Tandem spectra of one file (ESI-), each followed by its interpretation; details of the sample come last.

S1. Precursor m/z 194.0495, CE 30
69.0609 5
79.9574 12
80.9651 3 HO3S-
106.9807 8 C2H3O3S-
124.0074 3 C2H6NO3S-
125.1397 2
194.0493 100 C6H12NO4S- (precursor)
ID: The ion is C6H12NO4S-. Confidence 0.99. tR 100 s.

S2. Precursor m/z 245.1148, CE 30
116.0717 61 C5H10NO2-
128.0354 100 C5H6NO3-
130.0873 7 C6H12NO2-
183.1144 8 C9H15N2O2-
209.0939 11 C10H13N2O3-
227.1039 15 C10H15N2O4-
245.1138 15 C10H17N2O5- (precursor)
ID: The ion is C10H17N2O5-. Likely class: Carboxylic acids and derivatives. Confidence 1.00. tR 141 s.

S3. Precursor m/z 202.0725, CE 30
73.0295 48 C3H5O2-
88.0406 18 C3H6NO2-
102.0560 61 C4H8NO2-
114.0925 27 C6H12NO-
128.0354 72 C5H6NO3-
130.0873 32 C6H12NO2-
140.0722 16 C7H10NO2-
158.0824 47 C7H12NO3-
184.0622 27 C8H10NO4-
202.0723 100 C8H12NO5- (precursor)
ID: The ion is C8H12NO5-. Likely class: Carboxylic acids and derivatives. Confidence 1.00. tR 119 s.

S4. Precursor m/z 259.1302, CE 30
102.0559 19 C4H8NO2-
128.0354 45 C5H6NO3-
129.1031 17 C6H13N2O-
130.0506 10 C5H8NO3-
130.0872 90 C6H12NO2-
171.1504 24 C9H19N2O-
197.1291 15 C10H17N2O2-
215.1401 36 C10H19N2O3-
241.1197 36 C11H17N2O4-
259.1299 100 C11H19N2O5- (precursor)
ID: The ion is C11H19N2O5-. Confidence 1.00. tR 96 s.

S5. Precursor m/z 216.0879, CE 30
58.0299 24 C2H4NO-
74.0247 18 C2H4NO2-
86.0248 77 C3H4NO2-
87.0451 13 C4H7O2-
128.0720 29 C6H10NO2-
156.0669 26 C7H10NO3-
171.0412 25
172.0613 62 C7H10NO4-
174.0776 18 C7H12NO4-
216.0879 100 C9H14NO5- (precursor)
ID: The ion is C9H14NO5-. Confidence 1.00. tR 97 s.

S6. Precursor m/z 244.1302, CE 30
88.0402 6 C3H6NO2-
115.0034 8 C4H3O4-
116.0716 53 C5H10NO2-
129.1032 24 C6H13N2O-
130.0871 22 C6H12NO2-
182.1298 12 C9H16N3O-
183.1136 10 C9H15N2O2-
201.1250 13 C9H17N2O3-
227.1044 10 C10H15N2O4-
244.1301 100 C10H18N3O4- (precursor)
ID: The ion is C10H18N3O4-. Likely class: Carboxylic acids and derivatives. Confidence 1.00. tR 88 s.

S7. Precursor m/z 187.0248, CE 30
99.0451 39 C5H7O2-
102.0560 14
116.0715 18
125.0242 100 C6H5O3-
128.0352 19
130.0874 9
143.0347 13 C6H7O4-
143.1188 52
144.0664 10
187.0249 22 C7H7O6- (precursor)
ID: C7H7O6-; most likely C7H8O6 as [M-H]-. No structure assigned. Confidence 0.95. tR 88 s.

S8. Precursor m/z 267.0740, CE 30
61.9882 6
108.0203 7 C4H2N3O-
150.0182 12
151.0262 82 C5H3N4O2-
177.0418 11 C7H5N4O2-
267.0732 100 C10H11N4O5- (precursor)
ID: C10H11N4O5-; most likely C10H12N4O5 as [M-H]-. No structure assigned. Confidence 1.00. tR 112 s.
Chance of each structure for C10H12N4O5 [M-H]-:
  O=c1[nH]c(=O)c2ncn(C3CC(O)C(CO)O3)c2[nH]1, p=14%
  xanthosine, O=c1nc(O)c2c(ncn2C2CC(O)C(CO)O2)[nH]1, p=11%
  O=c1[nH]c2ncn(C3CC(O)C(CO)O3)c(=O)c2[nH]1, p=4%
  not listed, p=71%

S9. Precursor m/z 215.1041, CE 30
58.0299 35 C2H4NO-
86.0250 19 C3H4NO2-
122.8937 9
129.1032 15 C6H13N2O-
131.0824 12 C5H11N2O2-
145.0982 27 C6H13N2O2-
172.0615 17 C7H10NO4-
173.0932 100 C7H13N2O3-
186.8977 9
215.1043 78 C9H15N2O4- (precursor)
ID: Best structure, with high confidence: 2,5-Bis(acetylamino)pentanoic acid, CC(=O)NCCCC(NC(C)=O)C(=O)O (C9H16N2O4, [M-H]-). Likely class: Carboxylic acids and derivatives. Confidence 0.93. tR 100 s.
Chance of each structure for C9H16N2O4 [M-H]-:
  2,5-Bis(acetylamino)pentanoic acid, CC(=O)NCCCC(NC(C)=O)C(=O)O, p=93%
  not listed, p=7%

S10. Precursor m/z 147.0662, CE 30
57.0346 14 C3H5O-
59.0139 9 C2H3O2-
85.0295 61 C4H5O2-
87.0087 100 C3H3O3-
101.0244 6 C4H5O3-
103.0400 12 C4H7O3-
129.0193 27
ID: The ion is C6H11O4-. Confidence 1.00. tR 91 s.

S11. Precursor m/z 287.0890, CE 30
241.0833 100 C10H13N2O5-
242.0875 4
ID: The ion is C11H15N2O7-. Likely class: Pyrimidine nucleosides. Confidence 1.00. tR 152 s.

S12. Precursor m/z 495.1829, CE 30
59.0138 37 C2H3O2-
61.9883 48
89.0244 48 C3H5O3-
100.0403 21 C4H6NO2-
101.0243 44 C4H5O3-
119.0348 100 C4H7O4-
142.0510 15 C6H8NO3-
202.0722 11 C8H12NO5-
220.0827 58 C8H14NO6-
345.1316 12 C14H21N2O8-
ID: The ion is C19H31N2O13-. Likely class: Organooxygen compounds. Confidence 0.94. tR 85 s.

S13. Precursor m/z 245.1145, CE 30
116.0716 100 C5H10NO2-
128.0353 13 C5H6NO3-
130.0871 6
157.1345 11 C8H17N2O-
183.1137 19 C9H15N2O2-
227.1038 29 C10H15N2O4-
245.1142 38 C10H17N2O5- (precursor)
ID: [M-H]- of C10H18N2O5. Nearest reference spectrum Val-Glu, CC(C)C(N)C(=O)NC(CCC(=O)O)C(=O)O; the fit is partial, so an isomer is as likely. Belongs to Organic acids and derivatives > Carboxylic acids and derivatives. tR 94 s.

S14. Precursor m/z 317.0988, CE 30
89.0243 44 C3H5O3-
102.0559 21 C4H8NO2-
120.9963 6
128.0352 100 C5H6NO3-
146.0458 68 C5H8NO4-
170.0460 9 C7H8NO4-
188.0569 11 C7H10NO5-
213.0882 6 C9H13N2O4-
299.0889 16 C12H15N2O7-
317.0992 68 C12H17N2O8- (precursor)
ID: C12H17N2O8-; most likely C12H18N2O8 as [M-H]-. No structure assigned. Confidence 0.97. tR 90 s.
Chance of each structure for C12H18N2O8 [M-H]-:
  CC(=O)NC(CCC(=O)NC(CCC(=O)O)C(=O)O)C(=O)O (in silico), p=14%
  CC(=O)NC(CCC(=O)O)C(=O)NC(CCC(=O)O)C(=O)O, p=9%
  not listed, p=77%

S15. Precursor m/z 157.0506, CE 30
69.0346 100 C4H5O-
71.0138 14 C3H3O2-
83.0502 22 C5H7O-
95.0502 11 C6H7O-
113.0243 24 C5H5O3-
113.0607 19 C6H9O2-
157.0506 33 C7H9O4- (precursor)
ID: C7H9O4-; most likely C7H10O4 as [M-H]-. No structure assigned. Confidence 0.96. tR 89 s.

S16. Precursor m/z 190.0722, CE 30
58.0297 5 C2H4NO-
74.0246 7 C2H4NO2-
89.0241 4 C3H5O3-
102.0559 32 C4H8NO2-
102.9486 13
112.0402 5 C5H6NO2-
146.0458 100 C5H8NO4-
146.9388 5
190.0719 18 C7H12NO5- (precursor)
ID: The ion is C7H12NO5-. Confidence 1.00. tR 92 s.

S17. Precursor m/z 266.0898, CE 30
133.0154 10
150.0422 100 C5H4N5O- (piece *n1cnc2c(O)nc(=N)[nH]c21)
176.0578 11 C7H6N5O-
266.0896 98 C10H12N5O4- (precursor)
ID: C10H13N5O4, seen as [M-H]-. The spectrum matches 2'-Deoxyguanosine, N=c1nc(O)c2ncn(C3CC(O)C(CO)O3)c2[nH]1 (MSI level 2). A positional isomer or stereoisomer could give the same spectrum. tR 96 s.

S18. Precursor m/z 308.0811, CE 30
57.0703 18 C4H9-
59.0138 56 C2H3O2-
61.9884 23
62.8967 13
71.0139 26 C3H3O2-
87.0088 100 C3H3O3-
89.0244 45 C3H5O3-
162.0234 39 C5H8NO3S-
180.0670 27 C9H10NO3-
262.0776 20
ID: Tentative composition C11H18NO7S-. Confidence 0.51. tR 85 s.

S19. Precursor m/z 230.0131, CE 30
86.0248 87 C3H4NO2-
99.9256 22
108.0457 100 C6H6NO-
116.0714 51
129.1034 40
142.0333 55 C6H8NOS-
152.0352 82 C7H6NO3-
186.0222 75 C7H8NO3S-
186.1255 23
230.0137 37 C8H8NO5S- (precursor)
ID: C8H8NO5S-; most likely C8H9NO5S as [M-H]-. No structure assigned. Likely class: Carboxylic acids and derivatives. Confidence 0.97. tR 100 s.
Chance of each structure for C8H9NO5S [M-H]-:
  O=C(O)C1CSC2(C(=O)O)CCC(=O)N12, p=11%
  not listed, p=89%

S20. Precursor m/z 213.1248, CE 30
98.0609 5 C5H8NO-
114.0559 45 C5H8NO2-
125.1056 4
160.0231 4
169.1353 5 C9H17N2O-
184.8816 7
184.9014 7
213.1246 100 C10H17N2O3- (precursor)
ID: C10H17N2O3-; most likely C10H18N2O3 as [M-H]-. No structure assigned. Likely class: Carboxylic acids and derivatives. Confidence 0.97. tR 136 s.
Chance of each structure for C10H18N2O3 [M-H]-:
  Valylproline, CC(C)C(N)C(=O)N1CCCC1C(=O)O, p=13%
  1-(4-amino-2-methylbutanoyl)pyrrolidine-2-carboxylic acid, CC(CCN)C(=O)N1CCCC1C(=O)O, p=9%
  1-(4-aminopentanoyl)pyrrolidine-2-carboxylic acid, CC(N)CCC(=O)N1CCCC1C(=O)O, p=3%
  not listed, p=75%

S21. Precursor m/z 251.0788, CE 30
61.9882 5
89.0239 4 C3H5O3-
135.0312 91 C5H3N4O-
161.0467 8 C7H5N4O-
251.0786 100 C10H11N4O4- (precursor)
ID: The ion is C10H11N4O4-. Likely class: Purine nucleosides. Confidence 1.00. tR 96 s.

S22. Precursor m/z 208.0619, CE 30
61.9884 12
72.0091 37 C2H2NO2-
87.9253 16
103.9202 42
123.9467 23
135.0455 8 C8H7O2-
147.0452 53 C9H7O2-
179.9369 8
191.0351 48 C10H7O4-
208.0618 100 C10H10NO4- (precursor)
ID: The ion is C10H10NO4-. Likely class: Carboxylic acids and derivatives. Confidence 1.00. tR 145 s.

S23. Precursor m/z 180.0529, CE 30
72.0089 4 C2H2NO2-
93.0343 3
119.0500 10
122.0231 5 C4H2N4O-•
135.0313 44 C5H3N4O-
137.0469 9 C5H5N4O-
163.0263 25
163.0403 13
165.0293 8
180.0528 100 C6H6N5O2- (precursor)
ID: C6H6N5O2-; most likely C6H7N5O2 as [M-H]-. No structure assigned. Likely class: Imidazopyrimidines. Confidence 0.99. tR 97 s.
Chance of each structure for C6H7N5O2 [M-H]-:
  2-imino-7-methyl-3H-purine-6,8-diol, Cn1c(=O)[nH]c2[nH]c(N)nc(=O)c21, p=22%
  2-amino-9-methyl-1,7-dihydropurine-6,8-dione, Cn1c(=O)[nH]c2c(=O)[nH]c(N)nc21, p=19%
  2-amino-3-methyl-7,9-dihydropurine-6,8-dione, Cn1c(N)nc(=O)c2[nH]c(=O)[nH]c21, p=8%
  Cn1c(=O)[nH]c2c(N)[nH]c(=O)nc21, p=8%
  2-amino-4a,5,7,8-tetrahydropteridine-4,6-dione, NC1=NC(=O)C2NC(=O)CNC2=N1, p=4%
  not listed, p=39%

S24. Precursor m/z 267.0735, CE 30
135.0312 100 C5H3N4O-
267.0732 79 C10H11N4O5- (precursor)
ID: The ion is C10H11N4O5-. Confidence 0.92. tR 91 s.

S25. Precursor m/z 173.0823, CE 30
57.0344 10 C3H5O-
59.0140 3 C2H3O2-
111.0448 3 C6H7O2-
111.0814 7 C7H11O-
127.0763 6 C7H11O2-
129.0558 5 C6H9O3-
129.0921 7 C7H13O2-
155.0350 3
155.0709 3 C8H11O3-
173.0819 100 C8H13O4- (precursor)
ID: The ion is C8H13O4-. Confidence 1.00. tR 151 s.

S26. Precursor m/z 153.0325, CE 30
78.9591 100 O3P-
109.0407 15
111.0583 4
125.0008 73 C2H6O4P-
153.0322 24 C4H10O4P- (precursor)
ID: C4H10O4P-; most likely C4H11O4P as [M-H]-. No structure assigned. Confidence 0.91. tR 98 s.
Chance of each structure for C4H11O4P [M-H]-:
  Diethyl hydrogen phosphate, CCOP(=O)(O)OCC, p=19%
  not listed, p=81%

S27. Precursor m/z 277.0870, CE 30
68.9635 8
128.0353 100 C5H6NO3- (piece *C(=O)CCC(N)C(=O)O)
148.0440 33 C5H10NO2S- (piece *NC(CCSC)C(=O)O)
167.0830 8 C8H11N2O2-
215.0863 5 C9H15N2O2S-
241.0655 14 C10H13N2O3S-
259.0758 26 C10H15N2O4S-
277.0862 19 C10H17N2O5S- (precursor)
ID: C10H18N2O5S, seen as [M-H]-. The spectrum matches gamma-Glutamylmethionine, CSCCC(NC(=O)CCC(N)C(=O)O)C(=O)O (MSI level 2). Stereochemistry is not determined. Class: Carboxylic acids and derivatives. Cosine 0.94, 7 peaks. tR 141 s.

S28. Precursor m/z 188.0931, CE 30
58.0298 6 C2H4NO-
61.9884 6
100.0769 7 C5H10NO-
114.0923 23 C6H12NO-
116.0719 6 C5H10NO2-
141.8678 26
142.0874 64 C7H12NO2-
144.9595 20
159.8792 21
188.0930 100 C8H14NO4- (precursor)
ID: The ion is C8H14NO4-. Confidence 0.99. tR 132 s.

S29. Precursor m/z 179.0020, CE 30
72.0089 6
87.0086 18 C3H3O3-
90.9858 100 C2H3O2S-
93.0344 5
119.0501 12
135.0119 10 C4H7O3S-
163.0400 19
179.0020 9 C5H7O5S- (precursor)
ID: C5H7O5S-; most likely C5H8O5S as [M-H]-. No structure assigned. Confidence 0.99. tR 86 s.
Chance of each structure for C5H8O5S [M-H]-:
  3-(carboxymethylsulfanyl)-2-hydroxypropanoic acid, O=C(O)CSCC(O)C(=O)O, p=44%
  O=C(O)CSC(CO)C(=O)O (in silico), p=4%
  S-(2-hydroxyacetyl) 2,3-dihydroxypropanethioate, O=C(CO)SC(=O)C(O)CO, p=3%
  not listed, p=49%

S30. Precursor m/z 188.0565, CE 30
72.0455 60 C3H6NO-
73.0295 33 C3H5O2-
88.0404 100 C3H6NO2-
102.0560 34 C4H8NO2-
115.0033 24 C4H3O4-
128.0353 35 C5H6NO3-
144.0667 53 C6H10NO3-
144.1034 21
170.0458 28 C7H8NO4-
188.0563 62 C7H10NO5- (precursor)
ID: The ion is C7H10NO5-. Likely class: Carboxylic acids and derivatives. Confidence 1.00. tR 93 s.

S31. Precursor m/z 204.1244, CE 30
71.0503 38 C4H7O-
72.0454 9 C3H6NO-
74.0610 11 C3H8NO-
99.0450 12 C5H7O2-
102.0560 44 C4H8NO2-
111.0088 20 C5H3O3-
125.0242 17
157.0618 17
159.0655 6 C7H11O4-
204.1241 100 C9H18NO4- (precursor)
ID: C9H18NO4-; most likely C9H19NO4 as [M-H]-. No structure assigned. Confidence 0.92. tR 97 s.
Chance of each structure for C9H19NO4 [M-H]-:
  Dexpanthenol, CC(C)(CO)C(O)C(=O)NCCCO, p=30%
  2,4-dihydroxy-2-(3-hydroxypropylamino)-3,3-dimethylbutanal, CC(C)(CO)C(O)(C=O)NCCCO, p=10%
  2,4-dihydroxy-N-(3-hydroxypropyl)-2,3-dimethylbutanamide, CC(CO)C(C)(O)C(=O)NCCCO, p=9%
  not listed, p=51%

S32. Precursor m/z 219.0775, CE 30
74.0247 15 C2H4NO2-
86.0247 44 C3H4NO2-
89.0244 11 C3H5O3-
97.0291 35 C5H5O2-
132.0452 48 C8H6NO-
144.0455 31 C9H6NO-
157.0772 100 C10H9N2-
158.0614 14 C10H8NO-
159.0297 19
219.0772 65 C11H11N2O3- (precursor)
ID: C11H11N2O3-; most likely C11H12N2O3 as [M-H]-. No structure assigned. Confidence 0.95. tR 86 s.
Chance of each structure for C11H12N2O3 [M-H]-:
  Oxindolylalanine, NC(CC1C(=O)Nc2ccccc21)C(=O)O, p=19%
  O=C(O)C1CC2(O)c3ccccc3NC2N1, p=12%
  O=C(O)C1CNC2Nc3ccccc3C21O, p=4%
  2-amino-3-(3-hydroxyindol-3-yl)propanoic acid, NC(CC1(O)C=Nc2ccccc21)C(=O)O, p=4%
  not listed, p=61%

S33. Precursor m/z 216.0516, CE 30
58.0299 27 C2H4NO-
74.0248 24 C2H4NO2-
86.0248 100 C3H4NO2-
87.0450 25 C4H7O2-
97.0295 18 C5H5O2-
128.0716 37 C6H10NO2-
156.0668 46
171.0414 40
172.0616 87 C7H10NO4-
174.0775 32
ID: The ion is C8H10NO6-. Confidence 0.99. tR 98 s.

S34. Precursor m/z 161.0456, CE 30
57.0346 49 C3H5O-
59.0139 22 C2H3O2-
71.0502 23 C4H7O-
73.0293 7 C3H5O2-
99.0451 100 C5H7O2-
101.0243 54 C4H5O3-
115.0400 11 C5H7O3-
117.0557 22 C5H9O3-
143.0349 42 C6H7O4-
161.0455 89 C6H9O5- (precursor)
ID: The ion is C6H9O5-. Likely class: Fatty Acyls. Confidence 1.00. tR 95 s.

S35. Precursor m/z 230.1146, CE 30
98.0246 26 C4H4NO2-
102.0558 7 C4H8NO2-
113.0356 32 C4H5N2O2-
116.0716 100 C5H10NO2-
127.0876 15 C6H11N2O-
169.0983 12 C8H13N2O2-
186.0227 8
187.1086 19 C8H15N2O3-
213.0883 23 C9H13N2O4-
230.1144 52 C9H16N3O4- (precursor)
ID: The ion is C9H16N3O4-. Confidence 1.00. tR 85 s.

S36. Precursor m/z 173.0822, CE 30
59.0139 85 C2H3O2-
61.9883 12
62.9497 5
111.0087 14 C5H3O3-
111.0449 20 C6H7O2-
111.0815 6 C7H11O-
113.0607 20 C6H9O2-
129.0558 6 C6H9O3-
155.0349 9
173.0818 100 C8H13O4- (precursor)
ID: The ion is C8H13O4-. Confidence 1.00. tR 122 s.

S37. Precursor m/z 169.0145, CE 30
122.8945 6
125.0243 100 C6H5O3-
169.0143 61 C7H5O5- (precursor)
ID: C7H5O5-; most likely C7H6O5 as [M-H]-. No structure assigned. Confidence 0.99. tR 110 s.
Chance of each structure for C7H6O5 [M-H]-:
  3,4-dihydroxy-5-oxocyclohexa-1,3-diene-1-carboxylic acid, O=C(O)C1=CC(O)=C(O)C(=O)C1, p=13%
  Phloroglucinol carboxylic acid, O=C(O)c1c(O)cc(O)cc1O, p=3%
  not listed, p=84%

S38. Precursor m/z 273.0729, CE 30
73.0294 17 C3H5O2-
117.0192 100 C4H5O4-
172.9766 4
184.0616 10 C8H10NO4-
227.0673 39 C9H11N2O5-
ID: The ion is C10H13N2O7-. Confidence 0.98. tR 87 s.

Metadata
MS platform: Thermo Scientific Q Exactive Plus
MassIVE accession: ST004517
